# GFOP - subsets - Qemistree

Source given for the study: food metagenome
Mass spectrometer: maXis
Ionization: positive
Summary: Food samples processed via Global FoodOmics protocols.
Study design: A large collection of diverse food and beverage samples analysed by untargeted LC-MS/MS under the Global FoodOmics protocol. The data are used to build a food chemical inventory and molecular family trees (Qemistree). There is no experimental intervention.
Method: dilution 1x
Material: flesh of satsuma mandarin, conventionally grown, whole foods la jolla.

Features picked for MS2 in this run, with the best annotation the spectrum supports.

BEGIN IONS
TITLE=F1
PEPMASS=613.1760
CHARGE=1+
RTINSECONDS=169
305.0664 999 C15H13O7+
259.0614 534 C14H11O5+
153.0187 352 C7H5O4+
287.0572 298 C15H11O6+
195.0297 193 C9H7O5+
129.0560 173
306.0704 165
85.0308 159
139.0403 110 C7H7O3+
149.0239 104 C8H5O3+
231.0668 100 C13H11O4+
123.0461 74 C7H7O2+
260.0627 72
288.0614 64
147.0659 57
127.0406 43 C6H7O3+
263.0582 43
196.0361 40
397.0902 37
245.0466 36
219.0326 35
329.0674 34
299.0742 33 C20H11O3+
317.1702 33
415.1036 31
END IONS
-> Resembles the [M+H]+ spectrum of Taxifolin-3-glucoside (O=C1c2c(O)cc(O)cc2OC(c2ccc(O)c(O)c2)C1OC1OC(CO)C(O)C(O)C1O, m/z 467.1184); the precursor differs by +C6H10O4. 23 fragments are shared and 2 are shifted. That gives C27H32O16 ([M+H]+). Treat the relationship as a lead only.

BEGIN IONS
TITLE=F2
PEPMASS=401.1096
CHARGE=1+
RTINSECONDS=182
177.0558 999 C10H9O3+
145.0297 506 C9H5O2+
178.0592 106
149.0612 83 C9H9O2+
117.0357 65 C8H5O+
146.0331 42
END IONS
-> Likely formula C17H20O11 ([M+H]+, ion C17H21O11+). (p = 0.96)

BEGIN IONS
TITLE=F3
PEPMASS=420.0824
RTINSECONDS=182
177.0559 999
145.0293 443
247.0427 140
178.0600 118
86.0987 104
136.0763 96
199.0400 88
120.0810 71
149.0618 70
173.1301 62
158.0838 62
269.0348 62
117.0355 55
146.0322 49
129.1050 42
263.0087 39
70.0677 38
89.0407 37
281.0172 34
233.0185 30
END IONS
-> No confident match or formula.

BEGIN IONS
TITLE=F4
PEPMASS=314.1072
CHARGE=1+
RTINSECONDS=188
161.0609 999 C10H9O2+ (loss of C4H11NO3S)
133.0663 502 C9H9O+ (loss of C5H11NO4S)
105.0718 227 C8H9+
193.0878 217 C11H13O3+ (loss of C3H7NO2S)
162.0638 70
115.0565 64 C9H7+ (loss of C5H13NO5S)
134.0701 57
118.0427 35
86.0994 32
143.0609 31
END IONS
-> The ion is C14H20NO5S+. (p = 0.99)

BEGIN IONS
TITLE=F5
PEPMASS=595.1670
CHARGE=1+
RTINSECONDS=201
325.0721 999 C18H13O6+
379.0827 971
457.1138 957 C23H21O10+ (loss of C4H10O5)
337.0722 789 C19H13O6+
355.0818 701 C19H15O7+
439.1037 676
409.0930 657
421.0928 591
427.1032 443 C22H19O9+ (loss of C5H12O6)
391.0829 442
403.0824 416
349.0717 315
307.0605 301 C18H11O5+
295.0611 301 C17H11O5+
481.1134 290 C25H21O10+ (loss of C2H10O5)
541.1339 272 C27H25O12+ (loss of 3 H2O)
523.1235 270 C27H23O11+ (loss of H8O4)
475.1203 269
380.0858 265
559.1438 265 C27H27O13+ (loss of 2 H2O)
458.1157 263
326.0749 233
499.1243 219 C25H23O11+ (loss of C2H8O4)
440.1080 197
410.0974 184
422.0964 152
361.0717 150
511.1253 147 C26H23O11+ (loss of CH8O4)
338.0745 144
505.1143 144
365.1035 137 C21H17O6+
463.1035 137 C25H19O9+ (loss of C2H12O6)
356.0858 137
392.0865 130
428.1070 130
445.0956 128
END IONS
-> Neutral formula C27H30O15 ([M+H]+); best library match Vicenin 2, SMILES O=c1cc(-c2ccc(O)cc2)oc2c(C3OC(CO)C(O)C(O)C3O)c(O)c(C3OC(CO)C(O)C(O)C3O)c(O)c12. The spectrum does not separate it from 5,7-dihydroxy-3-(4-hydroxyphenyl)-6,8-bis[3,4,5-trihydroxy-6-(hydroxymethyl)oxan-2-yl]chromen-4-one (O=c1c(-c2ccc(O)cc2)coc2c(C3OC(CO)C(O)C(O)C3O)c(O)c(C3OC(CO)C(O)C(O)C3O)c(O)c12). Class: Phenylpropanoids and polyketides > Flavonoids.

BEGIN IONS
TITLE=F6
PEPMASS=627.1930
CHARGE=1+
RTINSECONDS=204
319.0825 999 C16H15O7+
273.0771 658 C15H13O5+
301.0719 417 C16H13O6+
153.0194 412 C7H5O4+
195.0300 264
320.0860 177
85.0306 128 C4H5O2+
129.0556 125 C6H9O3+
137.0610 118 C8H9O2+
274.0807 113
245.0821 96 C14H13O4+
302.0755 71
149.0251 66 C8H5O3+
263.0562 65
193.0513 60
71.0518 48
315.0873 46
361.0926 45
154.0229 41
241.0511 40
281.0682 40
167.0353 37 C8H7O4+
147.0661 36 C6H11O4+
219.0295 35
343.0826 34
END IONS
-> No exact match. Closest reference: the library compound, CC1OC(OCC2OC(Oc3cc(O)cc4c3C(=O)C(O)(Cc3ccc(O)cc3)O4)C(O)C(O)C2O)C(O)C(O)C1O ([M+H]+ 597.1814), shifted by +30.0106 (+CH2O). 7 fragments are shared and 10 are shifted. That gives C28H34O16 ([M+H]+). The formula is firmer than the structure.

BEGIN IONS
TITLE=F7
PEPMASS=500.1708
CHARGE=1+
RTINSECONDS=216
161.0611 999 C10H9O2+
193.0860 225
133.0653 201 C9H9O+
169.1351 169 C9H17N2O+
272.1619 156 C12H22N3O4+
179.0505 135
162.0228 126 C5H8NO3S+
162.0661 93
308.0907 89
197.1291 69 C10H17N2O2+
233.0608 68
105.0707 65 C8H9+
203.1045 54 C8H15N2O4+
177.0562 36
497.2215 35
134.0695 34
199.1796 34
183.1514 34
211.1446 34
120.0834 33
194.0919 32
130.0528 31
86.0977 31
175.1082 30
END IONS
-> Likely formula C21H29N3O9S ([M+H]+, ion C21H30N3O9S+). Likely class: Carboxylic acids and derivatives. (p = 0.95).
Possible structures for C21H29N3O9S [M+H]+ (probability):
S-sinapylglutathione, COc1cc(C=CCSCC(NC(=O)CCC(N)C(=O)O)C(=O)NCC(=O)O)cc(OC)c1O 43%
sinapyl-glutathione, COc1cc(C=CCNC(CCC(=O)NC(CS)C(=O)NCC(=O)O)C(=O)O)cc(OC)c1O 6%
none of these 51%

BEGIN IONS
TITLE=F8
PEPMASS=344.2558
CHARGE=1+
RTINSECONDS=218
86.0985 999 C5H12N+
185.1662 612 C10H21N2O+ (loss of C7H13NO3)
229.1562 448 C11H21N2O3+ (loss of C6H13NO)
72.0834 221
70.0676 162
245.1862 155 C12H25N2O3+ (loss of C5H9NO)
158.9971 146
98.9768 138
120.0831 101 C8H10N+
127.0889 93 C6H11N2O+
187.0905 91
202.9890 77
213.1586 76
144.1008 69
110.0722 62 C5H8N3+
177.0067 62
157.1327 56
184.9753 56
199.1784 52
230.1588 50
173.0130 47
87.1019 46
112.9937 46
186.1680 44
116.9897 43
132.0862 43
244.9984 42
164.0761 41
183.1493 41 C10H19N2O+ (loss of C7H15NO3)
233.1471 40
187.1132 39
159.0932 38
END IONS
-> Likely formula C17H33N3O4 ([M+H]+, ion C17H34N3O4+). (p = 0.91)

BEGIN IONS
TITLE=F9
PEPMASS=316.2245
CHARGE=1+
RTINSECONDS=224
143.1190 999 C7H15N2O+ (loss of C8H15NO3)
146.1188 563 C7H16NO2+ (loss of C8H14N2O2)
72.0834 321
86.0986 305 C5H12N+
144.1209 73
120.0825 50 C8H10N+ (loss of C7H20N2O4)
171.1136 50 C8H15N2O2+ (loss of C7H15NO2)
147.1210 36
END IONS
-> Likely formula C15H29N3O4 ([M+H]+, ion C15H30N3O4+). (p = 0.95)

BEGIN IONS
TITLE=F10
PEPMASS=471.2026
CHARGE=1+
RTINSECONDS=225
161.0611 999 C10H9O2+
425.1971 786 C25H29O6+ (loss of CH2O2)
426.2002 230
213.0920 164 C14H13O2+
205.0514 143 C11H9O4+
162.0646 137
471.2017 137 precursor
187.0768 123 C12H11O2+
95.0146 118 C5H3O2+
133.0665 112 C9H9O+
105.0718 103 C8H9+
367.1914 98 C23H27O4+ (loss of C3H4O4)
201.0915 80 C13H13O2+
175.0760 79 C11H11O2+
197.0966 79 C14H13O+
407.1866 78 C25H27O5+ (loss of CH2O2 + H2O)
365.1751 78 C23H25O4+ (loss of C3H6O4)
339.1969 75 C22H27O3+ (loss of C4H4O5)
427.2096 67
149.0618 65 C9H9O2+
95.0512 59 C6H7O+
145.0652 59 C10H9O+
147.0825 58 C10H11O+
215.1079 56 C14H15O2+
409.2012 56 C25H29O5+ (loss of CH2O3)
453.1922 54 C26H29O7+ (loss of H2O)
335.1662 49
185.0970 47
159.0822 43 C11H11O+
175.1135 42
383.1870 42 C23H27O5+ (loss of C3H4O3)
199.0764 42
279.1397 42 C19H19O2+ (loss of C7H12O6)
435.1833 42 C26H27O6+ (loss of 2 H2O)
169.1025 41
145.1020 41
END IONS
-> [M+H]+ of C26H30O8. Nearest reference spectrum Limonin, CC1(C)OC2CC(=O)OCC23C1CC(=O)C1(C)C3CCC2(C)C(c3ccoc3)OC(=O)C3OC321; the fit is partial, so an isomer is as likely. Belongs to Lipids and lipid-like molecules / Prenol lipids.

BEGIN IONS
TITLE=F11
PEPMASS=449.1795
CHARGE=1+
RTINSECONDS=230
287.1266 999 C15H20NaO4+ (loss of C6H10O5)
449.1791 250 precursor
288.1307 177
END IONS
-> Likely formula C21H30O9 ([M+Na]+, ion C21H30NaO9+). (p = 0.93)

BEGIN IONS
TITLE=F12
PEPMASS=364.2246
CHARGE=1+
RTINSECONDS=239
120.0824 999 C8H10N+
86.0983 127 C5H12N+
233.1649 100 C14H21N2O+ (loss of C5H9NO3)
251.1433 61
121.0849 57
219.1507 33
203.0540 31
END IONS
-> Likely formula C19H29N3O4 ([M+H]+, ion C19H30N3O4+). (p = 0.95).
Possible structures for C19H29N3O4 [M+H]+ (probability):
CCOC(=O)C(CC(C)C)NC(=O)C(Cc1ccccc1)NC(=O)CN 7%
CCOC(=O)C(NC(=O)C(Cc1ccccc1)NC(=O)CN)C(C)CC 5%
none of these 88%

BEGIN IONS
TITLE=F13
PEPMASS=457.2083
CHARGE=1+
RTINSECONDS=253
137.0974 999 C9H13O+
133.1025 967 C10H13+
209.1549 856 C13H21O2+
151.1133 646 C10H15O+
191.1447 611 C13H19O+
165.1291 380 C11H17O+
149.1339 325 C11H17+
229.1556 241
135.0813 200 C9H11O+
210.1578 182
107.0880 149
134.1063 139
127.0397 121 C6H7O3+
121.1029 114 C9H13+
193.1605 109 C13H21O+
159.0297 98 C6H7O5+
173.1351 97 C13H17+
86.0975 90
199.1828 86
138.1006 77
145.0511 75 C6H9O4+
192.1490 74
183.1493 73
163.1484 73 C12H19+
109.0313 66
109.0658 63 C7H9O+
231.0518 63 C9H11O7+
152.1171 62
109.1028 50 C8H13+
147.1186 50 C11H15+
150.1395 43
85.0298 43 C4H5O2+
187.1092 41
149.0976 40 C10H13O+
135.1160 38
97.0314 37
END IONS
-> The ion is C22H33O10+. Likely class: Fatty Acyls. (p = 1.00)

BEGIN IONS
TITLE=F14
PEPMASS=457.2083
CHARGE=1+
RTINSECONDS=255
209.1546 999 C13H21O2+
151.1135 905 C10H15O+
165.1292 521 C11H17O+
137.0971 303 C9H13O+
127.0408 236 C6H7O3+
191.1445 194 C13H19O+
149.1342 173 C11H17+
161.0611 168 C10H9O2+
159.0296 162 C6H7O5+
210.1588 145
193.1607 144 C13H21O+
215.1082 119 C14H15O2+
133.1027 117 C10H13+
152.1169 107
109.0296 106 C6H5O2+
145.0511 105 C6H9O4+
121.1022 103 C9H13+
149.0964 99 C10H13O+
175.0751 98 C11H11O2+
147.1185 71 C11H15+
183.1517 70
119.0873 69 C9H11+
135.0825 68 C9H11O+
166.1334 59
133.0665 58 C9H9O+
173.1333 52 C13H17+
187.0786 52 C12H11O2+
85.0310 47
231.0508 43 C9H11O7+
211.1455 42
393.2054 42
87.0103 41
147.0816 40 C10H11O+
107.0860 40
99.0456 36
97.0290 35
END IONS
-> Likely formula C22H32O10 ([M+H]+, ion C22H33O10+). Likely class: Fatty Acyls. (p = 0.94).
Possible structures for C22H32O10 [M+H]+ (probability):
CC1=CC(=O)CC(C)(C)C1C=CC(C)OC1OC(COC(=O)CC(=O)O)C(O)C(O)C1O (in silico) 15%
none of these 85%

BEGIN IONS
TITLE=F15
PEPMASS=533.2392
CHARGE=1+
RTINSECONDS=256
161.0611 999 C10H9O2+
369.2065 234 C23H29O4+ (loss of C5H8O6)
367.1908 224 C23H27O4+ (loss of C5H10O6)
243.1033 220 C15H15O3+
205.0510 200 C11H9O4+
349.1826 190 C23H25O3+ (loss of C5H12O7)
215.1084 172 C14H15O2+
339.1969 166 C22H27O3+ (loss of C6H10O7)
197.0976 165 C14H13O+
225.0927 165 C15H13O2+
175.0762 162 C11H11O2+
185.0969 162 C13H13O+
133.0666 154 C9H9O+
409.2023 154 C25H29O5+ (loss of C3H8O5)
227.1083 151 C15H15O2+
95.0147 145 C5H3O2+
187.0767 143 C12H11O2+
515.2253 140
162.0651 140
279.1408 139 C19H19O2+
199.1135 137 C14H15O+
341.2122 134 C22H29O3+ (loss of C6H8O7)
321.1866 132 C22H25O2+
351.1986 123 C23H27O3+ (loss of C5H10O7)
385.2032 122 C23H29O5+ (loss of C5H8O5)
391.1932 122 C25H27O4+ (loss of C3H10O6)
263.1448 117 C19H19O+
413.1965 117 C24H29O6+ (loss of C4H8O4)
411.2184 110 C25H31O5+ (loss of C3H6O5)
159.0823 110 C11H11O+
455.2062 110 C26H31O7+ (loss of C2H6O3)
171.1189 109 C13H15+
255.1387 107 C17H19O2+
213.0913 104 C14H13O2+
395.1860 103 C24H27O5+ (loss of C4H10O5)
363.1954 101 C24H27O3+ (loss of C4H10O7)
END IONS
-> Likely formula C28H36O10 ([M+H]+, ion C28H37O10+). (p = 0.98).
Possible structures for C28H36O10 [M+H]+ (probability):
Nomilinic acid, CC(=O)OC(CC(=O)O)C1(C)C(C(C)(C)O)CC(=O)C2(C)C1CCC1(C)C(c3ccoc3)OC(=O)C3OC312 48%
CC(=O)OC(C)(C)C1C(=O)CC2(C)C(CCC3(C)C(c4ccoc4)OC(=O)C4OC432)C1(C)C(O)CC(=O)O 6%
CC(=O)OC1CC2C(C)(C)OC(=O)CC(O)C2(C)C2C(O)CC3(C)C(c4ccoc4)OC(=O)C4OC43C12C 5%
none of these 41%

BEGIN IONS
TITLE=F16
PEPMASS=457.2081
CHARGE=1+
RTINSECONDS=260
133.1026 999 C10H13+
137.0974 887 C9H13O+
191.1443 487 C13H19O+
149.1339 212 C11H17+
135.0818 165 C9H11O+
134.1057 116
107.0873 114 C8H11+
138.1005 104
173.1340 99 C13H17+
121.1029 77 C9H13+
192.1474 66
163.1489 43 C12H19+
END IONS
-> The ion is C22H33O10+. (p = 0.98)

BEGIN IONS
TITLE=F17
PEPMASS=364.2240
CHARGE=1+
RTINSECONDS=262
120.0824 999 C8H10N+
146.1179 392 C7H16NO2+
191.1199 107 C11H15N2O+ (loss of C8H15NO3)
86.0989 101
217.1602 76 C15H21O+ (loss of C4H9N3O3)
121.0834 72
159.0929 71 C10H11N2+
103.0575 52
203.0575 35
147.1221 32
END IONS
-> Likely formula C19H29N3O4 ([M+H]+, ion C19H30N3O4+). (p = 0.95)

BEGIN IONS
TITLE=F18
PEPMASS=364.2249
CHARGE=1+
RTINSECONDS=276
120.0825 999 C8H10N+
177.1034 284 C10H13N2O+ (loss of C9H17NO3)
160.1357 210 C8H18NO2+
86.0994 92
121.0843 87
213.1617 44 C11H21N2O2+ (loss of C8H9NO2)
185.0416 31
203.0523 30
END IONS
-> Likely formula C19H29N3O4 ([M+H]+, ion C19H30N3O4+). (p = 0.96).
Possible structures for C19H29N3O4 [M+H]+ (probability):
CCOC(=O)C(CC(C)C)NC(=O)C(Cc1ccccc1)NC(=O)CN 7%
CCOC(=O)C(NC(=O)C(Cc1ccccc1)NC(=O)CN)C(C)CC 5%
none of these 88%
